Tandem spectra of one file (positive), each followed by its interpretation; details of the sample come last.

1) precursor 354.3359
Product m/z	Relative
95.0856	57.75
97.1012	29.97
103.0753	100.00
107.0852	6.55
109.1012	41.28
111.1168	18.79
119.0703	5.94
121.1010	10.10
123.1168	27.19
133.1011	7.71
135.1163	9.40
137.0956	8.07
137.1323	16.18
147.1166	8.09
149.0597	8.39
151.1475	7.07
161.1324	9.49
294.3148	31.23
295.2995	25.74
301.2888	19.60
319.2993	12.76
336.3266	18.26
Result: Fragment formulas: 109.1012 C8H13+, 103.0753 C5H11O2+, 95.0856 C7H11+. The ion is C22H44NO2+. RT = 1805 s

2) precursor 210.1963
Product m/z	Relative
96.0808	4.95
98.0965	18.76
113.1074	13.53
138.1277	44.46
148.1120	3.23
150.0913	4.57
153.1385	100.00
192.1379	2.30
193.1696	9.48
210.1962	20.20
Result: Fragment formulas: 153.1385 C9H17N2+, 138.1277 C9H16N+. The ion is C12H24N3+. RT = 1877 s

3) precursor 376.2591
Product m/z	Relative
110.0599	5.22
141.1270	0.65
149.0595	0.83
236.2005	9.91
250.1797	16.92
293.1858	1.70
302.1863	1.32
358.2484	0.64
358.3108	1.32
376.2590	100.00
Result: Peaks explained: 302.1863 C17H24N3O2+, 293.1858 C16H25N2O3+, 250.1797 C15H24NO2+, 236.2005 C15H26NO+, 149.0595 C9H9O2+, 110.0599 C6H8NO+. Formula only (level 4): C21H33N3O3, [M+H]+. RT = 1771 s

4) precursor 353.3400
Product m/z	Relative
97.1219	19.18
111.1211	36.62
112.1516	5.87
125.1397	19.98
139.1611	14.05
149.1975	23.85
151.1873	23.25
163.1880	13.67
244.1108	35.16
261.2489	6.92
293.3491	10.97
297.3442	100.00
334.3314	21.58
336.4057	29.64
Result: No confident match or formula. RT = 1961 s

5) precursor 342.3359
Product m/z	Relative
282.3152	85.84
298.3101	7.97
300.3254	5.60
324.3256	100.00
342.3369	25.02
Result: Fragments: 324.3256 C21H42NO+, 300.3254 C19H42NO+, 298.3101 C19H40NO+, 282.3152 C19H40N+. C21H44NO2+; most likely C21H43NO2 as [M+H]+. No structure assigned. RT = 1830 s

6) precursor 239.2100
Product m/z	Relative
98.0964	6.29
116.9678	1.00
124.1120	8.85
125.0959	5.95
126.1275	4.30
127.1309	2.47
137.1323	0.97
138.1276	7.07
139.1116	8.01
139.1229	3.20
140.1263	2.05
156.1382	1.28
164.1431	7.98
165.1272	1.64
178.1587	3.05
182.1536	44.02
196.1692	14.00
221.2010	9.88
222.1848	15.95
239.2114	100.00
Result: Fragments: 222.1848 C14H24NO+, 196.1692 C12H22NO+, 182.1536 C11H20NO+. The ion is C14H27N2O+. RT = 1934 s

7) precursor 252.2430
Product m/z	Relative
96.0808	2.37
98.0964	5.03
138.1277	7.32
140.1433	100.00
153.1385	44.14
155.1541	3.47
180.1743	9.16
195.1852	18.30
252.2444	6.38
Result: Fragments: 153.1385 C9H17N2+, 140.1433 C9H18N+. C15H30N3+; most likely C15H29N3 as [M+H]+. No structure assigned. RT = 1828 s

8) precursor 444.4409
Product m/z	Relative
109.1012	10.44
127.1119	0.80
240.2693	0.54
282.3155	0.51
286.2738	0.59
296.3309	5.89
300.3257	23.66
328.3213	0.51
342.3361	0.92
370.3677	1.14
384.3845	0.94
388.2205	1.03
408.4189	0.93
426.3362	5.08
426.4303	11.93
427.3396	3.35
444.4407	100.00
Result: Main product ions: 426.4303 C27H56NO2+, 300.3257 C19H42NO+. Ion formula probably C27H58NO3+. RT = 1792 s

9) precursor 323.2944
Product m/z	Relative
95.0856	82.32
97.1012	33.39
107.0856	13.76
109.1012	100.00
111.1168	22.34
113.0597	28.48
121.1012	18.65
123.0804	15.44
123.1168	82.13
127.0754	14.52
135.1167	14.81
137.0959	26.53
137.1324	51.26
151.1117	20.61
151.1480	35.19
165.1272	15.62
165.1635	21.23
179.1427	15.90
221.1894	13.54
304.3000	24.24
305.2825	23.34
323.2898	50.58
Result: Peaks explained: 123.1168 C9H15+, 109.1012 C8H13+, 95.0856 C7H11+. C21H39O2+; most likely C21H38O2 as [M+H]+. No structure assigned. RT = 1818 s.
Structure candidates for C21H38O2 [M+H]+, most likely first: 3-Hexadecyl-5-methylfuran-2(5H)-one, CCCCCCCCCCCCCCCCC1=CC(C)OC1=O 0.15 | other 0.85

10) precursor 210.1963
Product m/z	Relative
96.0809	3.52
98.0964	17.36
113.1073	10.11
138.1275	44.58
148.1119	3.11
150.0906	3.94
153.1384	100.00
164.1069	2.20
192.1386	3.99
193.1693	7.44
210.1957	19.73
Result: Fragment formulas: 153.1384 C9H17N2+, 138.1275 C9H16N+, 98.0964 C6H12N+. C12H24N3+; most likely C12H23N3 as [M+H]+. No structure assigned. RT = 1815 s

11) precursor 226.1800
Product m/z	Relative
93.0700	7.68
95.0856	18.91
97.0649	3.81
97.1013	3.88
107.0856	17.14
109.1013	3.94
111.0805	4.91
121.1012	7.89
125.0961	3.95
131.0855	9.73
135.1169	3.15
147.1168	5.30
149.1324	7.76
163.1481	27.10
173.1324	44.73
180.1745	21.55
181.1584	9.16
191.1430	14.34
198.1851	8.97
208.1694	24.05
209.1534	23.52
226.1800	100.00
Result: The ion is C13H24NO2+. RT = 1751 s

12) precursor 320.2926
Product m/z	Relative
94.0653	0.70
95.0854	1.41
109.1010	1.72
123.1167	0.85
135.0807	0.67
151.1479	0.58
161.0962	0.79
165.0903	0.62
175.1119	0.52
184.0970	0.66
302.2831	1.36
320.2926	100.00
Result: Peaks explained: 302.2831 C21H36N+, 161.0962 C11H13O+, 123.1167 C9H15+, 109.1010 C8H13+, 95.0854 C7H11+, 94.0653 C6H8N+. Ion formula probably C21H38NO+. RT = 1928 s

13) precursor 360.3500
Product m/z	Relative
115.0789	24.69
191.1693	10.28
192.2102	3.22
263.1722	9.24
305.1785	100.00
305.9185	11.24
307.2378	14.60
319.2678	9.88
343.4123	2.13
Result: Unassigned. RT = 1818 s

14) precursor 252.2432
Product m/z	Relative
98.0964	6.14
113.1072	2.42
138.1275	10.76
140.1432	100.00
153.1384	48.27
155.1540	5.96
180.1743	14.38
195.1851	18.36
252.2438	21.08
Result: Fragment formulas: 153.1384 C9H17N2+, 140.1432 C9H18N+. C15H30N3+; most likely C15H29N3 as [M+H]+. No structure assigned. RT = 1767 s

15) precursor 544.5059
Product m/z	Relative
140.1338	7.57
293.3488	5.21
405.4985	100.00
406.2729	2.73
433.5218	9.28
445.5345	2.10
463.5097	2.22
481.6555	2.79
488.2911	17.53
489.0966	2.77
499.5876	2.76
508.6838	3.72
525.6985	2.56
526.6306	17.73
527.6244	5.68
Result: Unknown. RT = 1955 s

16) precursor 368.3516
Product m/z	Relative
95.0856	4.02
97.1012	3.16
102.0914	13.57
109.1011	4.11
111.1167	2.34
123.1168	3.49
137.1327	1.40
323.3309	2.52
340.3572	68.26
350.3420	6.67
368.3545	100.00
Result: Assigned ions: 350.3420 C23H44NO+, 340.3572 C22H46NO+, 109.1011 C8H13+, 102.0914 C5H12NO+. Ion formula probably C23H46NO2+. RT = 1848 s

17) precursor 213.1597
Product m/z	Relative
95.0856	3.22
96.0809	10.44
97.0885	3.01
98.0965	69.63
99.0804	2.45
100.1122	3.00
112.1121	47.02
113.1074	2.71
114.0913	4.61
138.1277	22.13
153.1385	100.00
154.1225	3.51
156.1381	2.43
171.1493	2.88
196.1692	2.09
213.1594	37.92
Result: C11H21N2O2+; most likely C11H20N2O2 as [M+H]+. No structure assigned. RT = 1967 s

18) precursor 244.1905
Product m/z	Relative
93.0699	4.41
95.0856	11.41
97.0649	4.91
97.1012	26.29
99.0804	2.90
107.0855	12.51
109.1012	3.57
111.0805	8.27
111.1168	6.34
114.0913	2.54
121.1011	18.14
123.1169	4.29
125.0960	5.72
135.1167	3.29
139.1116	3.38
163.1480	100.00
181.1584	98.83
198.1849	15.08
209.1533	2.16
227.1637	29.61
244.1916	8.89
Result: Peaks explained: 227.1637 C13H23O3+, 198.1849 C12H24NO+, 181.1584 C12H21O+, 163.1480 C12H19+, 121.1011 C9H13+, 97.1012 C7H13+. The ion is C13H26NO3+. RT = 1750 s

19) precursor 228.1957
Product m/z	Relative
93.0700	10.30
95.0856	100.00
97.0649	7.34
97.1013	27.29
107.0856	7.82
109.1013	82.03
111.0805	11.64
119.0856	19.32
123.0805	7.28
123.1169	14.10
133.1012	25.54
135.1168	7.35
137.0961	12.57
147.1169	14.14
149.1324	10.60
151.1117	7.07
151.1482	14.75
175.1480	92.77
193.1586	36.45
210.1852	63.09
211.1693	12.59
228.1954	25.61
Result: Fragments: 210.1852 C13H24NO+, 193.1586 C13H21O+, 175.1480 C13H19+, 109.1013 C8H13+, 97.1013 C7H13+, 95.0856 C7H11+. The ion is C13H26NO2+. Class: Fatty Acyls. RT = 1748 s

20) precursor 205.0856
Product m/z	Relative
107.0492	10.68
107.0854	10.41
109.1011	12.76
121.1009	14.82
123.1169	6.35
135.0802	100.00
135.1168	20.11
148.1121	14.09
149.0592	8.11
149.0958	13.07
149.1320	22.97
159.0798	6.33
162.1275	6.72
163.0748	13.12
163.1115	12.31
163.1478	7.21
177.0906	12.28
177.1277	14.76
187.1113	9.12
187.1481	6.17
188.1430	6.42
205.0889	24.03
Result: The ion is C12H13O3+. RT = 1790 s

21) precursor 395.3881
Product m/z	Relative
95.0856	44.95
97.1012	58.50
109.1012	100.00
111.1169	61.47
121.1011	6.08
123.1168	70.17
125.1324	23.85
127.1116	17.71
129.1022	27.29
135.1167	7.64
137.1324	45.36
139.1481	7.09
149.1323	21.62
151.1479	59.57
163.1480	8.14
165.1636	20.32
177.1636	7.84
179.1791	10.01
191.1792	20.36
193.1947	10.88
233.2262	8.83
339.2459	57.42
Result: Main product ions: 123.1168 C9H15+, 109.1012 C8H13+. Formula only (level 4): C26H50O2, [M+H]+. RT = 1905 s

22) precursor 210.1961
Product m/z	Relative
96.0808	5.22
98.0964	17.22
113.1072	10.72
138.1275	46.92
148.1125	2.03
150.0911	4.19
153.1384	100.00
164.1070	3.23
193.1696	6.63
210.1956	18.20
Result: Assigned ions: 153.1384 C9H17N2+, 138.1275 C9H16N+, 113.1072 C6H13N2+, 98.0964 C6H12N+. C12H24N3+; most likely C12H23N3 as [M+H]+. No structure assigned. RT = 1943 s

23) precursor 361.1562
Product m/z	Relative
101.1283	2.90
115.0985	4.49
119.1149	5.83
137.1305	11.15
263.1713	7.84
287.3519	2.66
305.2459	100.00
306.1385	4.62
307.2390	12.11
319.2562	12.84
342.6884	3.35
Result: Unassigned. RT = 1809 s

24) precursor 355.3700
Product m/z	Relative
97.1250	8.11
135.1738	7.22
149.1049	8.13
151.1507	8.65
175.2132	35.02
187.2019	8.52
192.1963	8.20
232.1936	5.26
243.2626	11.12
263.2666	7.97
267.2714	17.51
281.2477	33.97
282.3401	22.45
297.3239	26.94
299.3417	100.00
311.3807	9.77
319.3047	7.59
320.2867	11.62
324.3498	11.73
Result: No annotation. RT = 1899 s

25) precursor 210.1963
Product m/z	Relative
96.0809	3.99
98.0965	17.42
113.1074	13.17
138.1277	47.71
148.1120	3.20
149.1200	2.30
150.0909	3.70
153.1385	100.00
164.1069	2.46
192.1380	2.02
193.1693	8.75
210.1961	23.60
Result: Assigned ions: 153.1385 C9H17N2+, 138.1277 C9H16N+. C12H24N3+; most likely C12H23N3 as [M+H]+. No structure assigned. RT = 2003 s

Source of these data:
Sample origin: Homo sapiens
Instrument: LTQ Orbitrap Velos
Study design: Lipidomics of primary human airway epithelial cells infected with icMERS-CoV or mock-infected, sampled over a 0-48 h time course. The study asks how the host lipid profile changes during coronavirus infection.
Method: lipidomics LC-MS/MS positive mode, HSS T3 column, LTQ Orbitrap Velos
Treatment: mock infection
Time: 12 h
Material: primary human airway epithelial cells
Data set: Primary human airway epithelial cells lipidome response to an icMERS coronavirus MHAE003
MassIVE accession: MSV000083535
